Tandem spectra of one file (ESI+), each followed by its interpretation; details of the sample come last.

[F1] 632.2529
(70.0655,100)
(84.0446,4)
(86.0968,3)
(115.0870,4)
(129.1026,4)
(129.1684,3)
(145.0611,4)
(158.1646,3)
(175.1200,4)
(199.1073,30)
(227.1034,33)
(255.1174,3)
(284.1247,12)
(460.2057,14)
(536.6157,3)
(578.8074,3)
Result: Ion C24H38N7O13+, likely [M+H]+ of C24H37N7O13; structure open. (p = 0.96). It comes off at 23 s.
Possible structures for C24H37N7O13 [M+H]+ (probability): 0.18 CC(NC(=O)C(CO)NC(=O)CNC(=O)C(CCC(=O)O)NC(=O)C1CCCN1C(=O)C(CC(=O)O)NC(=O)CN)C(=O)O (in silico); 0.82 none of these
Peaks: m/z 70.0655 C4H8N+; m/z 145.0611 C5H9N2O3+; m/z 175.1200 C6H15N4O2+; m/z 199.1073 C9H15N2O3+

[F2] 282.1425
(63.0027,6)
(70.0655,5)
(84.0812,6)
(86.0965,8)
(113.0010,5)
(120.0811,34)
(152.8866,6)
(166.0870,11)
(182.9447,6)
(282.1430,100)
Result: Ion C11H21N3NaO4+, likely [M+Na]+ of C11H21N3O4; structure open. This ion alone may not settle the call. (p = 0.90). It comes off at 62 s.
Peaks: m/z 70.0655 C4H8N+; m/z 84.0812 C5H10N+; m/z 86.0965 C5H12N+; m/z 120.0811 C8H10N+; m/z 166.0870 C9H12NO2+; m/z 282.1430 C11H21N3NaO4+ precursor

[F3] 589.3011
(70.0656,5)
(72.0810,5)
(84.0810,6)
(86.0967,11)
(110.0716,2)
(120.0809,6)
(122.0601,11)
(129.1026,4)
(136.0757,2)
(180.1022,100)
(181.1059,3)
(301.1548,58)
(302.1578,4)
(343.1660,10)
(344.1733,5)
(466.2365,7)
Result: Ion C33H41N4O6+, likely [M+H]+ of C33H40N4O6; structure open. (p = 0.95). It comes off at 304 s.
Possible structures for C33H40N4O6 [M+H]+ (probability): 0.23 C=CC1=C(C)C(Cc2[nH]c(Cc3[nH]c(CC4NC(=O)C(C)=C4C=C)c(C)c3CCC(=O)O)c(CCC(=O)O)c2C)NC1=O; 0.03 CCC1=C(C)C(=O)NC1=Cc1[nH]c(Cc2[nH]c(C=C3NC(=O)C(C)=C3CC)c(C)c2CCC(=O)O)c(CCC(=O)O)c1C; 0.03 C=CC1=C(C)C(Cc2[nH]c(Cc3[nH]c(CC4NC(=O)C(C=C)=C4C)c(C)c3CCC(=O)O)c(CCC(=O)O)c2C)NC1=O (in silico); 0.71 none of these
Peaks: m/z 70.0656 C4H8N+; m/z 72.0810 C4H10N+; m/z 84.0810 C5H10N+; m/z 86.0967 C5H12N+; m/z 120.0809 C8H10N+; m/z 122.0601 C7H8NO+; m/z 129.1026 C6H13N2O+; m/z 180.1022 C10H14NO2+; m/z 301.1548 C17H21N2O3+; m/z 343.1660 C19H23N2O4+

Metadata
Species: Mus musculus
Mass spectrometer: Q Exactive
Sample: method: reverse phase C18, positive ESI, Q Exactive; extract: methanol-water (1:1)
Project: ABX 3D Mouse Plates 1-16
